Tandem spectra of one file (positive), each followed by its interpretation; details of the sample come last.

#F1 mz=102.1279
- intense (over 30%): 102.128 [precursor]
- moderate (5 to 30%): 58.065 [C3H8N+]	74.097 [C4H12N+]
- faint (up to 5%): 56.050	60.081 [C3H10N+]	72.081 [C4H10N+]
Call: C6H16N+; most likely C6H15N as [M+H]+. No structure assigned. Class: Organonitrogen compounds. (p = 0.92). It comes off at 0.6 min. CE 30.
Ranked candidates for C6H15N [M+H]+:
- Triethylamine, CCN(CC)CC, p=0.45
- other, p=0.55

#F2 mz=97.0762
- intense (over 30%): 97.076 [precursor]
- moderate (5 to 30%): 69.045 [C3H5N2+]	82.053
- faint (up to 5%): 56.050 [C3H6N+]	82.879
Call: Ion formula C5H9N2+; adduct and structure open. (p = 1.00). It comes off at 0.6 min. CE 30.

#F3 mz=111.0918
- intense (over 30%): 111.092 [precursor]
- moderate (5 to 30%): 70.065 [C4H8N+]
- faint (up to 5%): 55.054 [C4H7+]	68.050 [C4H6N+]	77.038	83.060 [C4H7N2+]	96.068
Call: Ion formula C6H11N2+; adduct and structure open. (p = 1.00). It comes off at 0.6 min. CE 30.

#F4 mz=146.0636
- intense (over 30%): 55.055 [C4H7+]	61.011 [C2H5S+]	82.065 [C5H8N+]	87.026 [C4H7S+]	98.060 [C5H8NO+]	101.042 [C5H9S+]	146.064 [precursor]
- moderate (5 to 30%): 65.006 [CH5OS+]	81.033 [C5H5O+]	96.908	122.969	129.037 [C6H9OS+]	132.125
Call: Ion formula C6H12NOS+; adduct and structure open. Class: Sulfoxides. (p = 1.00). It comes off at 0.6 min. CE 30.

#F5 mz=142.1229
- intense (over 30%): 70.065 [C4H8N+]	85.097	96.081 [C6H10N+]	125.121	142.123 [precursor]
Call: Ion formula C8H16NO+; adduct and structure open. (p = 0.98). It comes off at 0.6 min. CE 30.

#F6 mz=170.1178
- intense (over 30%): 83.086 [C6H11+]	97.101 [C7H13+]	107.086 [C8H11+]	124.112 [C8H14N+]	125.096 [C8H13O+]	135.081 [C9H11O+]	142.123 [C8H16NO+]	170.118 [precursor]
- moderate (5 to 30%): 55.018 [C3H3O+]	55.055 [C4H7+]	57.070 [C4H9+]	67.054 [C5H7+]	69.034 [C4H5O+]	79.054 [C6H7+]	81.070 [C6H9+]	86.060 [C4H8NO+]	93.070 [C7H9+]	100.076 [C5H10NO+]	100.112 [C6H14N+]	109.101 [C8H13+]	152.107 [C9H14NO+]	153.091 [C9H13O2+]
Call: Ion formula C9H16NO2+; adduct and structure open. (p = 1.00). It comes off at 0.6 min. CE 30.

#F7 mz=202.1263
- intense (over 30%): 138.128 [C9H16N+]	202.126 [precursor]
- moderate (5 to 30%): 65.006 [CH5OS+]	93.070 [C7H9+]	121.101 [C9H13+]
- faint (up to 5%): 54.069	79.054 [C6H7+]	82.065 [C5H8N+]	95.085 [C7H11+]	96.081 [C6H10N+]	99.991	139.075	176.079	196.204
Call: 9-methanesulfinylnonanenitrile, C[S+]([O-])CCCCCCCCC#N or a close isomer (C10H19NOS, [M+H]+). Class: Sulfoxides. (p = 0.90). It comes off at 0.6 min. CE 30.
Ranked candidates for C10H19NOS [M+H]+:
- 9-methanesulfinylnonanenitrile, C[S+]([O-])CCCCCCCCC#N, p=0.46
- other, p=0.54

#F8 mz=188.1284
- intense (over 30%): 170.118 [C9H16NO2+]
- moderate (5 to 30%): 83.086 [C6H11+]	97.101 [C7H13+]	107.086 [C8H11+]	124.112 [C8H14N+]	125.096 [C8H13O+]	135.081 [C9H11O+]	142.123 [C8H16NO+]	152.107 [C9H14NO+]	153.091 [C9H13O2+]
- faint (up to 5%): 55.055 [C4H7+]	67.055 [C5H7+]	79.054 [C6H7+]	93.070 [C7H9+]
Call: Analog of Azelaic acid (O=C(O)CCCCCCCC(=O)O); mass difference -0.9840, +HN -O. Ion C9H18NO3+, neutral C9H17NO3. Likely change: O replaced by NH (such as acid to amide). The scaffold is a hypothesis. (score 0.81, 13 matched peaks). It comes off at 0.6 min. CE 30.

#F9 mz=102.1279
- intense (over 30%): 102.128 [precursor]
- moderate (5 to 30%): 58.065 [C3H8N+]	74.097 [C4H12N+]
- faint (up to 5%): 56.050	72.081 [C4H10N+]
Call: C6H16N+; most likely C6H15N as [M+H]+. No structure assigned. Class: Organonitrogen compounds. (p = 0.92). It comes off at 0.7 min. CE 30.
Ranked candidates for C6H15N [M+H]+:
- Triethylamine, CCN(CC)CC, p=0.45
- other, p=0.55

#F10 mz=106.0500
- intense (over 30%): 60.045 [C2H6NO+]	64.928
- moderate (5 to 30%): 88.039 [C3H6NO2+]	106.050 [precursor]
- faint (up to 5%): 93.944	94.118
Call: C3H8NO3+; most likely C3H7NO3 as [M+H]+. No structure assigned. Class: Carboxylic acids and derivatives. (p = 0.97). It comes off at 0.7 min. CE 30.
Ranked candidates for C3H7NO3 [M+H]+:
- SERINE, NC(CO)C(=O)O, p=0.40
- other, p=0.60

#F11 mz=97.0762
- intense (over 30%): 97.076 [precursor]
- moderate (5 to 30%): 69.045 [C3H5N2+]
- faint (up to 5%): 56.050 [C3H6N+]	82.053
Call: Ion formula C5H9N2+; adduct and structure open. (p = 1.00). It comes off at 0.7 min. CE 30.

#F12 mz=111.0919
- intense (over 30%): 111.092 [precursor]
- moderate (5 to 30%): 70.065 [C4H8N+]
- faint (up to 5%): 68.050 [C4H6N+]	96.068
Call: Ion formula C6H11N2+; adduct and structure open. (p = 1.00). It comes off at 0.7 min. CE 30.

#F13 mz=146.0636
- intense (over 30%): 55.055 [C4H7+]	61.011 [C2H5S+]	81.034 [C5H5O+]	82.065 [C5H8N+]	87.026 [C4H7S+]	98.060 [C5H8NO+]	101.042 [C5H9S+]	146.063 [precursor]
- moderate (5 to 30%): 65.006 [CH5OS+]	122.970	129.036 [C6H9OS+]
Call: Ion formula C6H12NOS+; adduct and structure open. Class: Sulfoxides. (p = 1.00). It comes off at 0.7 min. CE 30.

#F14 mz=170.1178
- intense (over 30%): 55.055 [C4H7+]	83.086 [C6H11+]	97.101 [C7H13+]	107.086 [C8H11+]	124.112 [C8H14N+]	125.096 [C8H13O+]	135.081 [C9H11O+]	142.123 [C8H16NO+]	170.118 [precursor]
- moderate (5 to 30%): 55.018 [C3H3O+]	57.070 [C4H9+]	67.054 [C5H7+]	69.034 [C4H5O+]	79.054 [C6H7+]	81.070 [C6H9+]	86.060 [C4H8NO+]	93.070 [C7H9+]	100.076 [C5H10NO+]	100.112 [C6H14N+]	109.101 [C8H13+]	152.107 [C9H14NO+]	153.091 [C9H13O2+]
Call: Ion formula C9H16NO2+; adduct and structure open. (p = 1.00). It comes off at 0.7 min. CE 30.

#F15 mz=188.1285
- intense (over 30%): 170.118 [C9H16NO2+]
- moderate (5 to 30%): 83.086 [C6H11+]	97.101 [C7H13+]	107.086 [C8H11+]	124.112 [C8H14N+]	125.096 [C8H13O+]	135.081 [C9H11O+]	142.123 [C8H16NO+]	152.107 [C9H14NO+]	153.091 [C9H13O2+]
- faint (up to 5%): 55.055 [C4H7+]	67.054 [C5H7+]	79.054 [C6H7+]	93.070 [C7H9+]
Call: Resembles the [M+H]+ spectrum of Azelaic acid (O=C(O)CCCCCCCC(=O)O, m/z 189.1121); the precursor differs by +HN -O. So [M+H]+ of C9H17NO3. Likely change: O replaced by NH (such as acid to amide). The scaffold is a hypothesis. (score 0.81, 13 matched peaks). It comes off at 0.7 min. CE 30.

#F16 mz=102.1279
- intense (over 30%): 102.128 [precursor]
- moderate (5 to 30%): 58.065 [C3H8N+]	74.097 [C4H12N+]
- faint (up to 5%): 56.050	72.081 [C4H10N+]
Call: C6H16N+; most likely C6H15N as [M+H]+. No structure assigned. Class: Organonitrogen compounds. (p = 0.92). It comes off at 0.7 min. CE 30.
Ranked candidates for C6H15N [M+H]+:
- Triethylamine, CCN(CC)CC, p=0.45
- other, p=0.55

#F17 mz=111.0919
- intense (over 30%): 111.092 [precursor]
- moderate (5 to 30%): 70.065 [C4H8N+]
- faint (up to 5%): 51.977	65.944	68.050 [C4H6N+]	96.068
Call: Ion formula C6H11N2+; adduct and structure open. (p = 0.99). It comes off at 0.7 min. CE 30.

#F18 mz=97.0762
- intense (over 30%): 97.076 [precursor]
- moderate (5 to 30%): 56.050 [C3H6N+]
- faint (up to 5%): 69.045 [C3H5N2+]	82.053
Call: Ion formula C5H9N2+; adduct and structure open. (p = 1.00). It comes off at 0.7 min. CE 30.

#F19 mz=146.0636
- intense (over 30%): 55.055 [C4H7+]	61.011 [C2H5S+]	82.065 [C5H8N+]	87.026 [C4H7S+]	98.060 [C5H8NO+]	101.042 [C5H9S+]	146.064 [precursor]
- moderate (5 to 30%): 61.076	65.006 [CH5OS+]	70.065 [C4H8N+]	75.026 [C3H7S+]	81.033 [C5H5O+]	121.966	122.970	129.037 [C6H9OS+]
Call: Ion formula C6H12NOS+; adduct and structure open. Class: Sulfoxides. (p = 1.00). It comes off at 0.7 min. CE 30.

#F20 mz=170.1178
- intense (over 30%): 83.086 [C6H11+]	97.101 [C7H13+]	107.086 [C8H11+]	124.112 [C8H14N+]	125.096 [C8H13O+]	135.081 [C9H11O+]	142.123 [C8H16NO+]	170.118 [precursor]
- moderate (5 to 30%): 55.055 [C4H7+]	57.070 [C4H9+]	67.054 [C5H7+]	69.034 [C4H5O+]	79.054 [C6H7+]	81.070 [C6H9+]	86.060 [C4H8NO+]	93.070 [C7H9+]	100.076 [C5H10NO+]	100.112 [C6H14N+]	109.101 [C8H13+]	152.107 [C9H14NO+]	153.091 [C9H13O2+]
- faint (up to 5%): 55.018 [C3H3O+]
Call: Ion formula C9H16NO2+; adduct and structure open. (p = 1.00). It comes off at 0.7 min. CE 30.

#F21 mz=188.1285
- intense (over 30%): 170.118 [C9H16NO2+]
- moderate (5 to 30%): 83.086 [C6H11+]	97.102 [C7H13+]	107.086 [C8H11+]	124.112 [C8H14N+]	125.096 [C8H13O+]	135.081 [C9H11O+]	142.123 [C8H16NO+]	152.108 [C9H14NO+]	153.091 [C9H13O2+]
- faint (up to 5%): 67.054 [C5H7+]	79.054 [C6H7+]	81.070 [C6H9+]
Call: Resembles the [M+H]+ spectrum of Azelaic acid (O=C(O)CCCCCCCC(=O)O, m/z 189.1121); the precursor differs by +HN -O. Likely C9H17NO3, observed as [M+H]+. Reads as O replaced by NH (such as acid to amide). The link is tentative. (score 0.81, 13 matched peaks). It comes off at 0.7 min. CE 30.

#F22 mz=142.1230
- intense (over 30%): 70.065 [C4H8N+]	97.102 [C7H13+]	98.010	142.123 [precursor]
Call: Ion formula C8H16NO+; adduct and structure open. Possibly formed in the source. (p = 0.98). It comes off at 0.8 min. CE 30.

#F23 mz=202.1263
- intense (over 30%): 138.128 [C9H16N+ (*CCCCCCCCC#N)]	202.126 [precursor]
- moderate (5 to 30%): 65.006	93.070 [C7H9+]
- faint (up to 5%): 70.022	79.054 [C6H7+]	82.065 [C5H8N+ (*CCCCC#N)]	95.086 [C7H11+]	96.081 [C6H10N+ (*CCCCCC#N)]	103.139	121.101 [C9H13+]	184.134
Call: C10H19NOS, seen as [M+H]+. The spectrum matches 9-methanesulfinylnonanenitrile, C(CC#N)CCCCCCS(C)=O (MSI level 2). (Sulfoxides). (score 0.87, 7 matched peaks). It comes off at 0.8 min. CE 30.

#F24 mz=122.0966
- intense (over 30%): 122.097 [precursor]
- faint (up to 5%): 64.046	79.054 [C6H7+]	105.070 [C8H9+]	118.902
Call: Ion formula C8H12N+; adduct and structure open. (p = 1.00). It comes off at 0.8 min. CE 30.

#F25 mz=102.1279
- intense (over 30%): 102.128 [precursor]
- moderate (5 to 30%): 58.065 [C3H8N+]	74.097 [C4H12N+]
- faint (up to 5%): 56.050	60.081 [C3H10N+]	72.081 [C4H10N+]
Call: C6H16N+; most likely C6H15N as [M+H]+. No structure assigned. Class: Organonitrogen compounds. (p = 0.92). It comes off at 0.8 min. CE 30.
Ranked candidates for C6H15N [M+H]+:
- Triethylamine, CCN(CC)CC, p=0.45
- other, p=0.55

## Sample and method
Source: Arabidopsis thaliana
Mass spectrometer: Thermo Q Exactive HF hybrid Orbitrap
This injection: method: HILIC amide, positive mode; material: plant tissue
Dataset: Arabidopsis Nit1 knockout metabolomics
Repository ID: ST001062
